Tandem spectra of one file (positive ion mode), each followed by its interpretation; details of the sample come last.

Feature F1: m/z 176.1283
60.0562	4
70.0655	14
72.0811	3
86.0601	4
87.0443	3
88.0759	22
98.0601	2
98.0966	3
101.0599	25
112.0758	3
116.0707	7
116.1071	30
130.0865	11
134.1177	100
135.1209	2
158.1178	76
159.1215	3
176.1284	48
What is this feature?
C8H18NO3+; most likely C8H17NO3 as [M+H]+. No structure assigned. Retention 0.4 min.
Peak formulas, by exact mass: 70.0655 C4H8N+ | 88.0759 C4H10NO+ (loss of C4H8O2) | 101.0599 C5H9O2+ (loss of C3H9NO) | 116.0707 C5H10NO2+ (loss of C3H8O) | 116.1071 C6H14NO+ (loss of C2H4O2) | 130.0865 C6H12NO2+ (loss of C2H6O) | 134.1177 C6H16NO2+ (loss of C2H2O) | 158.1178 C8H16NO2+ (loss of H2O) | 176.1284 precursor
Structure candidates for C8H17NO3 [M+H]+, most likely first: N,N-bis(3-hydroxypropyl)acetamide, CC(=O)N(CCCO)CCCO, p=0.32 | something else, p=0.68

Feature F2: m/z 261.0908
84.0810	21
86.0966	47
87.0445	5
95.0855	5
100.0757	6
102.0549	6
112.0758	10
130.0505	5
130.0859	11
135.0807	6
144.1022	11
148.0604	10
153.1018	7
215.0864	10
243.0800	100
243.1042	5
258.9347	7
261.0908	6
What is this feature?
C10H17N2O4S+; most likely C10H16N2O4S as [M+H]+. No structure assigned. Class: Biotin and derivatives. Retention 0.5 min.
Peak formulas, by exact mass: 84.0810 C5H10N+ | 86.0966 C5H12N+ | 87.0445 C4H7O2+ | 95.0855 C7H11+ | 100.0757 C5H10NO+ | 102.0549 C4H8NO2+ | 112.0758 C6H10NO+ | 130.0505 C5H8NO3+ | 130.0859 C6H12NO2+ | 135.0807 C9H11O+ | 144.1022 C7H14NO2+ | 148.0604 C5H10NO4+ | 153.1018 C8H13N2O+ | 243.0800 C10H15N2O3S+ (loss of H2O) | 261.0908 precursor
Structure candidates for C10H16N2O4S [M+H]+, most likely first: Biotin sulfoxide, O=C(O)CCCCC1C2NC(=O)NC2C[S+]1[O-], p=0.50 | O=C(O)CCCCC1SC(O)C2NC(=O)NC12, p=0.04 | O=C(O)CCCCC1SCC2(O)NC(=O)NC12, p=0.03 | O=C(O)CSCC(=O)NC1CCCCNC1=O, p=0.03 | something else, p=0.40

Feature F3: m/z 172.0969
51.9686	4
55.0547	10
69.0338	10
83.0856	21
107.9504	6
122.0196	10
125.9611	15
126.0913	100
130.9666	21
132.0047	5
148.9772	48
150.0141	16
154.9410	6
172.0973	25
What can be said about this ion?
C8H14NO3+; most likely C8H13NO3 as [M+H]+. No structure assigned. Retention 1.9 min.
Peak formulas, by exact mass: 55.0547 C4H7+ | 69.0338 C4H5O+ | 83.0856 C6H11+ (loss of C2H3NO3) | 126.0913 C7H12NO+ (loss of CH2O2) | 172.0973 precursor

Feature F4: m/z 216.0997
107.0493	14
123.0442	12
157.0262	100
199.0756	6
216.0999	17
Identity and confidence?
Ion formula C11H15NNaO2+; adduct and structure open. This ion alone may not settle the call. Retention 2.5 min.
Peak formulas, by exact mass: 107.0493 C7H7O+ | 123.0442 C7H7O2+ (loss of C4H8NNa) | 157.0262 C8H6NaO2+ (loss of C3H9N) | 216.0999 precursor

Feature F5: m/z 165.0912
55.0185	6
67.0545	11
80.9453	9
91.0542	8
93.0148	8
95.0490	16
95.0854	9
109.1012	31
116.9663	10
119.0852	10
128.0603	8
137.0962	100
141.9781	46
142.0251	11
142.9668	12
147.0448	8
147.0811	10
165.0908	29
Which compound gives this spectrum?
Ion formula C10H13O2+; adduct and structure open. Retention 2.5 min.
Peak formulas, by exact mass: 55.0185 C3H3O+ | 67.0545 C5H7+ (loss of C5H6O2) | 91.0542 C7H7+ (loss of C3H6O2) | 95.0490 C6H7O+ (loss of C4H6O) | 95.0854 C7H11+ (loss of C3H2O2) | 109.1012 C8H13+ (loss of C2O2) | 119.0852 C9H11+ (loss of CH2O2) | 137.0962 C9H13O+ (loss of CO) | 147.0811 C10H11O+ (loss of H2O) | 165.0908 precursor

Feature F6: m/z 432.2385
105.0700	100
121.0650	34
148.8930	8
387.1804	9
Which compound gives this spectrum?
Ion formula C24H34NO6+; adduct and structure open. Retention 5.0 min.
Peak formulas, by exact mass: 105.0700 C8H9+ | 121.0650 C8H9O+ | 387.1804 C22H27O6+ (loss of C2H7N)

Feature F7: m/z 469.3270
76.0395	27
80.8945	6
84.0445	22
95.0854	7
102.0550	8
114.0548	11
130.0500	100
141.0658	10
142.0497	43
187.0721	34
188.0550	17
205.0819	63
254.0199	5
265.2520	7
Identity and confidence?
C25H45N2O6+; most likely C25H44N2O6 as [M+H]+. No structure assigned. Class: Carboxylic acids and derivatives. Retention 5.7 min.
Peak formulas, by exact mass: 76.0395 C2H6NO2+ | 84.0445 C4H6NO+ | 95.0854 C7H11+ | 102.0550 C4H8NO2+ | 114.0548 C5H8NO2+ | 130.0500 C5H8NO3+ | 141.0658 C6H9N2O2+ | 142.0497 C6H8NO3+ | 187.0721 C7H11N2O4+ | 188.0550 C7H10NO5+ | 205.0819 C7H13N2O5+ | 265.2520 C18H33O+

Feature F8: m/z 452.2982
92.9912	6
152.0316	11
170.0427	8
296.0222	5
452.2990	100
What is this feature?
Ion formula C23H43NNaO6+; adduct and structure open. Class: Carboxylic acids and derivatives. Retention 6.0 min.
Peak formulas, by exact mass: 152.0316 C5H7NNaO3+ | 170.0427 C5H9NNaO4+ | 452.2990 precursor
Structure candidates for C23H43NO6 [M+Na]+, most likely first: 2-(12-hydroxyoctadecanoylamino)pentanedioic acid, CCCCCCC(O)CCCCCCCCCCC(=O)NC(CCC(=O)O)C(=O)O, p=0.24 | 2-(18-hydroxyoctadecanoylamino)pentanedioic acid, O=C(O)CCC(NC(=O)CCCCCCCCCCCCCCCCCO)C(=O)O, p=0.07 | something else, p=0.69

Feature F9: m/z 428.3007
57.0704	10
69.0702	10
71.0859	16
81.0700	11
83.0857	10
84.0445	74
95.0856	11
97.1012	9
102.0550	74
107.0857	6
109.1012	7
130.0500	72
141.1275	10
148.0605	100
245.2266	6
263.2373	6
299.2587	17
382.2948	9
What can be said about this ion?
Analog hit: 3-hydroxytetradecanoyl glutamic acid | CCCCCCCCCCCC(O)CC(=O)NC(CCC(=O)O)C(=O)O | [M+H]+ | delta +54.0470 | +C4H6. (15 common, 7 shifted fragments) Ion C23H42NO6+, neutral C23H41NO6. The formula is firmer than the structure. Retention 6.1 min.
Peak formulas, by exact mass: 57.0704 C4H9+ | 69.0702 C5H9+ | 71.0859 C5H11+ | 81.0700 C6H9+ | 83.0857 C6H11+ | 84.0445 C4H6NO+ | 95.0856 C7H11+ | 97.1012 C7H13+ | 102.0550 C4H8NO2+ | 107.0857 C8H11+ | 109.1012 C8H13+ | 130.0500 C5H8NO3+ | 148.0605 C5H10NO4+ | 245.2266 C18H29+ | 263.2373 C18H31O+ | 382.2948 C22H40NO4+ (loss of CH2O2)

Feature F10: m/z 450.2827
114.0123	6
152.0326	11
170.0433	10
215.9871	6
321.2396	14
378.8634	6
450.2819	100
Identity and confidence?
C23H41NNaO6+; most likely C23H41NO6 as [M+Na]+. No structure assigned. Class: Carboxylic acids and derivatives. Retention 6.1 min.
Peak formulas, by exact mass: 152.0326 C5H7NNaO3+ | 170.0433 C5H9NNaO4+ | 321.2396 C18H34NaO3+ | 450.2819 precursor

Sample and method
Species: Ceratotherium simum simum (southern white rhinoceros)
Mass spectrometer: Q Exactive
Run details: material: feces; method: C18 reverse phase, positive ESI, Q Exactive; sex: female; extract: methanol-water (1:1); latitude and longitude as deposited: 32.88 N, 117.23 W; setting: zoo; health: healthy
Data set: SD Zoo - Rhino fecal samples 2019
